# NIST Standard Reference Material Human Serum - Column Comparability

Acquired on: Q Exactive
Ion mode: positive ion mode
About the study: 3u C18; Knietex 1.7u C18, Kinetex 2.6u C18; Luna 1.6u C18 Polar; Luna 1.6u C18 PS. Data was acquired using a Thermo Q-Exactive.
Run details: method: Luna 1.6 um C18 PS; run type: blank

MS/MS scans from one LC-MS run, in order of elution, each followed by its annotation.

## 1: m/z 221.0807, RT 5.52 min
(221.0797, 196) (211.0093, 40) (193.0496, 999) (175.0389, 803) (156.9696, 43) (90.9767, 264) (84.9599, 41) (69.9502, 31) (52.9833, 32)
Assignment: Ion formula C12H13O4+; adduct and structure open.
Peak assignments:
  175.0389 C10H7O3+
  193.0496 C10H9O4+
  221.0797 C12H13O4+ (precursor)

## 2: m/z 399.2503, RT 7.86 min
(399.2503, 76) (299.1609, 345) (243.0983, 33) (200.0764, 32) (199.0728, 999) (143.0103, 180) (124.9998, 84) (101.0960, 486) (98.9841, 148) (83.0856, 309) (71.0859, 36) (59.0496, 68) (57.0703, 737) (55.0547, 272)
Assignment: Ion formula C18H40O7P+; adduct and structure open.
Peak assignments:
  55.0547 C4H7+
  57.0703 C4H9+
  59.0496 C3H7O+
  83.0856 C6H11+
  98.9841 H4O4P+
  101.0960 C6H13O+
  124.9998 C2H6O4P+
  143.0103 C2H8O5P+
  199.0728 C6H16O5P+
  299.1609 C12H28O6P+
  399.2503 C18H40O7P+ (precursor)

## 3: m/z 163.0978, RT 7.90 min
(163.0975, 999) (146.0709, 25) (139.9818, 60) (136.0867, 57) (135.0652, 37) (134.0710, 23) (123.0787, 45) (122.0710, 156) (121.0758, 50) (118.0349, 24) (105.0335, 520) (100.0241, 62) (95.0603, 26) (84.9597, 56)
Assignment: Tentative composition C8H11N4+.
Peak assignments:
  95.0603 C5H7N2+
  121.0758 C7H9N2+
  122.0710 C6H8N3+
  134.0710 C7H8N3+
  135.0652 C6H7N4+
  136.0867 C7H10N3+
  146.0709 C8H8N3+
  163.0975 C8H11N4+ (precursor)

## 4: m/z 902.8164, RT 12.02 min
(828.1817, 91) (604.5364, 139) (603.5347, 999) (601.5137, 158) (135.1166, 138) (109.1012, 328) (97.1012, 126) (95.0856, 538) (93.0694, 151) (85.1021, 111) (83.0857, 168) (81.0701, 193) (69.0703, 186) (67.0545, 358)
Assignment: Lipid: TG 54:3 (C57H104O6, [M+NH4]+).
Peak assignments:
  67.0545 C5H7+
  69.0703 C5H9+
  81.0701 C6H9+
  83.0857 C6H11+
  85.1021 C6H13+
  93.0694 C7H9+
  95.0856 C7H11+
  97.1012 C7H13+
  109.1012 C8H13+
  135.1166 C10H15+
  601.5137 C39H69O4+
  603.5347 C39H71O4+

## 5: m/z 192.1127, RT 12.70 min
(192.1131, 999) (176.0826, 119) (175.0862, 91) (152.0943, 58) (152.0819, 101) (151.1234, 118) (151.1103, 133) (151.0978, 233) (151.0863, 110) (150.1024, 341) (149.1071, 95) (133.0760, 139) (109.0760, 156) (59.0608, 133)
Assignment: Ion formula C10H14N3O+; adduct and structure open.
Peak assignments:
  59.0608 C2H7N2+
  109.0760 C6H9N2+
  133.0760 C8H9N2+
  149.1071 C9H13N2+
  150.1024 C8H12N3+
  151.0863 C8H11N2O+
  152.0819 C7H10N3O+
  175.0862 C10H11N2O+
  176.0826 C9H10N3O+
  192.1131 C10H14N3O+ (precursor)

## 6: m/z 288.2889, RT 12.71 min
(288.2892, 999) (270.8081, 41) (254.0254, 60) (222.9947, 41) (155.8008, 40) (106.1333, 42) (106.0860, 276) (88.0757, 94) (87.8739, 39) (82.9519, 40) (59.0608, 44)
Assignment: Ion formula C17H38NO2+; adduct and structure open.
Possible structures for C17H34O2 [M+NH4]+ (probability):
  0.30 Methyl hexadecanoate, CCCCCCCCCCCCCCCC(=O)OC
  0.09 FA 17:0, CCCCCCCCCCCCCCCCC(=O)O
  0.61 not listed
Peak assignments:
  88.0757 C4H10NO+
  106.0860 C4H12NO2+
  288.2892 C17H38NO2+ (precursor)
